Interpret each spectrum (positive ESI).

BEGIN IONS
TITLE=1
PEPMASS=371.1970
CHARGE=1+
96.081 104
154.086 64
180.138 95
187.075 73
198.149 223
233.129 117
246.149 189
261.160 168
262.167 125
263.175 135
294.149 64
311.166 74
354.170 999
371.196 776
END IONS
Ion formula probably C21H27N2O4+. Estimated probability 0.87. It comes off at 3.9 min.
Assigned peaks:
  96.081 = C6H10N+
  154.086 = C8H12NO2+
  180.138 = C11H18NO+
  187.075 = C12H11O2+
  198.149 = C11H20NO2+
  233.129 = C13H17N2O2+
  246.149 = C15H20NO2+
  261.160 = C15H21N2O2+
  262.167 = C15H22N2O2+•
  263.175 = C15H23N2O2+
  294.149 = C19H20NO2+ (C2H7NO2 lost)
  354.170 = C21H24NO4+ (NH3 lost)
  371.196 = C21H27N2O4+ precursor

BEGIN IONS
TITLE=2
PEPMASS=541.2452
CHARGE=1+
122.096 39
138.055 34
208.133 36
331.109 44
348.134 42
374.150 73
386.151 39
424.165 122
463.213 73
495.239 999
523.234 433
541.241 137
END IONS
C31H33N4O5+; most likely C31H32N4O5 as [M+H]+. No structure assigned. Estimated probability 0.92. It comes off at 3.9 min.
Assigned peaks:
  331.109 = C20H15N2O3+
  348.134 = C20H18N3O3+
  374.150 = C22H20N3O3+
  424.165 = C26H22N3O3+
  463.213 = C29H27N4O2+ (C2H6O3 lost)
  495.239 = C30H31N4O3+ (CH2O2 lost)
  523.234 = C31H31N4O4+ (H2O lost)
  541.241 = C31H33N4O5+ precursor

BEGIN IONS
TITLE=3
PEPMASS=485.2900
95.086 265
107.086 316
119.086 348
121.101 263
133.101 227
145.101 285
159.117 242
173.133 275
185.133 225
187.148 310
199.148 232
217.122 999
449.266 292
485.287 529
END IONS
No confident match or formula. It comes off at 3.7 min.

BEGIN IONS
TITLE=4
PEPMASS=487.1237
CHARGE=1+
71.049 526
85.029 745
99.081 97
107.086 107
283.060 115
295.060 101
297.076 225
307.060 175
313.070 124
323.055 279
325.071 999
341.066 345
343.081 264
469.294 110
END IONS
Composition C24H23O11+; not identified further. Estimated probability 0.98. It comes off at 3.8 min.
Assigned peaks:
  71.049 = C4H7O+
  85.029 = C4H5O2+
  99.081 = C6H11O+
  107.086 = C8H11+
  283.060 = C16H11O5+
  295.060 = C17H11O5+
  297.076 = C17H13O5+
  307.060 = C18H11O5+
  313.070 = C17H13O6+
  323.055 = C18H11O6+
  325.071 = C18H13O6+
  341.066 = C18H13O7+
  343.081 = C18H15O7+

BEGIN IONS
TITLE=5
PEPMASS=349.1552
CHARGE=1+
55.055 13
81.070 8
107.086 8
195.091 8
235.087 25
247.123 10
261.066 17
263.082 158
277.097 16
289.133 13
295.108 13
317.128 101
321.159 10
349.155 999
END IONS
Composition C21H21N2O3+; not identified further. Likely class: Indoles and derivatives. Estimated probability 1.00. It comes off at 3.8 min.
Possible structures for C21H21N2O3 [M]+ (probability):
  Serpentine, COC(=O)C1=COC(C)C2C[n+]3ccc4c([nH]c5ccccc54)c3CC12 0.28
  something else 0.72
Assigned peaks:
  55.055 = C4H7+
  81.070 = C6H9+
  107.086 = C8H11+
  195.091 = C13H11N2+
  235.087 = C15H11N2O+
  247.123 = C17H15N2+
  261.066 = C16H9N2O2+ (C5H12O lost)
  263.082 = C16H11N2O2+ (C5H10O lost)
  277.097 = C17H13N2O2+ (C4H8O lost)
  289.133 = C19H17N2O+ (C2H4O2 lost)
  295.108 = C17H15N2O3+ (C4H6 lost)
  317.128 = C20H17N2O2+ (CH4O lost)
  321.159 = C20H21N2O2+ (CO lost)
  349.155 = C21H21N2O3+ precursor

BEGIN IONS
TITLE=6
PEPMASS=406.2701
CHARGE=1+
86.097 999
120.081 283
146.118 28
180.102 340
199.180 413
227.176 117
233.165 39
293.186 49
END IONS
C22H36N3O4+; most likely C22H35N3O4 as [M+H]+. No structure assigned. Likely class: Polypeptides. Estimated probability 1.00. It comes off at 4.0 min.
Possible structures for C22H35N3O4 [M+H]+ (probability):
  COC(=O)C(Cc1ccccc1)NC(=O)C(CC(C)C)NC(=O)C(N)CC(C)C (in silico) 0.19
  something else 0.81
Assigned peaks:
  86.097 = C5H12N+
  120.081 = C8H10N+
  180.102 = C10H14NO2+
  199.180 = C11H23N2O+
  227.176 = C12H23N2O2+
  293.186 = C16H25N2O3+

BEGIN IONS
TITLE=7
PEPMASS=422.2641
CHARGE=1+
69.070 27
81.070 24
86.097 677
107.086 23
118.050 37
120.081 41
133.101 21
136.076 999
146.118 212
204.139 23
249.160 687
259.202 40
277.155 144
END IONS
C22H36N3O5+; most likely C22H35N3O5 as [M+H]+. No structure assigned. Estimated probability 0.98. It comes off at 3.7 min.
Assigned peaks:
  86.097 = C5H12N+
  120.081 = C8H10N+
  136.076 = C8H10NO+
  146.118 = C7H16NO2+
  249.160 = C14H21N2O2+
  259.202 = C13H27N2O3+
  277.155 = C15H21N2O3+

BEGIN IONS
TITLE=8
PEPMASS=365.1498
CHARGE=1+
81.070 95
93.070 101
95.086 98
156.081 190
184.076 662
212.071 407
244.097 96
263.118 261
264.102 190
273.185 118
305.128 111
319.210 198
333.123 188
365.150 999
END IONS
Ion C21H21N2O4+; neutral C21H20N2O4, RDBE 13; structure open. It comes off at 3.9 min.
Assigned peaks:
  81.070 = C6H9+
  93.070 = C7H9+
  95.086 = C7H11+
  156.081 = C11H10N+
  184.076 = C12H10NO+
  212.071 = C13H10NO2+
  244.097 = C14H14NO3+
  263.118 = C17H15N2O+
  264.102 = C17H14NO2+
  305.128 = C19H17N2O2+ (C2H4O2 lost)
  333.123 = C20H17N2O3+ (CH4O lost)
  365.150 = C21H21N2O4+ precursor

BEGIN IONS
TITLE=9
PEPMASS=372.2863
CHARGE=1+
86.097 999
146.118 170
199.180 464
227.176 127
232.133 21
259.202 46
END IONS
C19H38N3O4+; most likely C19H37N3O4 as [M+H]+. No structure assigned. Estimated probability 0.99. It comes off at 3.8 min.
Assigned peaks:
  86.097 = C5H12N+
  146.118 = C7H16NO2+
  199.180 = C11H23N2O+
  227.176 = C12H23N2O2+
  259.202 = C13H27N2O3+

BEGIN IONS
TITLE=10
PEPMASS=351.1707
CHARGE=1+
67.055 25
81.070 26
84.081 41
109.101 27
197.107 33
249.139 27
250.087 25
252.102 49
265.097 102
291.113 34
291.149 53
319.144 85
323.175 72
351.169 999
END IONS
Composition C21H23N2O3+; not identified further. Estimated probability 0.99. It comes off at 3.8 min.
Assigned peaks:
  67.055 = C5H7+
  81.070 = C6H9+
  84.081 = C5H10N+
  109.101 = C8H13+
  197.107 = C13H13N2+
  249.139 = C17H17N2+
  250.087 = C16H12NO2+
  252.102 = C16H14NO2+ (C5H9NO lost)
  265.097 = C16H13N2O2+ (C5H10O lost)
  291.113 = C18H15N2O2+ (C3H8O lost)
  291.149 = C19H19N2O+ (C2H4O2 lost)
  319.144 = C20H19N2O2+ (CH4O lost)
  323.175 = C20H23N2O2+ (CO lost)
  351.169 = C21H23N2O3+ precursor

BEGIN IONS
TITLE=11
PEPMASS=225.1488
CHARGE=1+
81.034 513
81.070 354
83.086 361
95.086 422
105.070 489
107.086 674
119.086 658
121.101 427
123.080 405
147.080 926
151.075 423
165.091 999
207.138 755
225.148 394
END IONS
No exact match. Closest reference: Walleminone, C=C1CC(O)C(O)C(C)C(=O)CC2C1CC2(C)C ([M+H]+ 253.1798), shifted by -28.0313 (-C2H4). Likely C13H20O3, observed as [M+H]+. The formula is firmer than the structure. It comes off at 3.7 min.
Assigned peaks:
  81.034 = C5H5O+
  81.070 = C6H9+
  83.086 = C6H11+
  95.086 = C7H11+
  105.070 = C8H9+
  107.086 = C8H11+
  119.086 = C9H11+
  123.080 = C8H11O+
  147.080 = C10H11O+ (C3H10O2 lost)
  151.075 = C9H11O2+ (C4H10O lost)
  165.091 = C10H13O2+ (C3H8O lost)
  207.138 = C13H19O2+ (H2O lost)
  225.148 = C13H21O3+ precursor

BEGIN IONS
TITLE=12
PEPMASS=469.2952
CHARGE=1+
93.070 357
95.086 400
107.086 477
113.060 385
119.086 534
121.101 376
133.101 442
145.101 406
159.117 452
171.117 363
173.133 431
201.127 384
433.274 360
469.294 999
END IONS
Composition C29H41O5+; not identified further. Estimated probability 1.00. It comes off at 3.7 min.
Assigned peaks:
  93.070 = C7H9+
  95.086 = C7H11+
  107.086 = C8H11+
  113.060 = C6H9O2+
  119.086 = C9H11+
  145.101 = C11H13+
  159.117 = C12H15+
  171.117 = C13H15+
  173.133 = C13H17+
  201.127 = C14H17O+
  433.274 = C29H37O3+ (2 H2O lost)
  469.294 = C29H41O5+ precursor

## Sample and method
Source given for the study: environmental samples
MS platform: Q Exactive
This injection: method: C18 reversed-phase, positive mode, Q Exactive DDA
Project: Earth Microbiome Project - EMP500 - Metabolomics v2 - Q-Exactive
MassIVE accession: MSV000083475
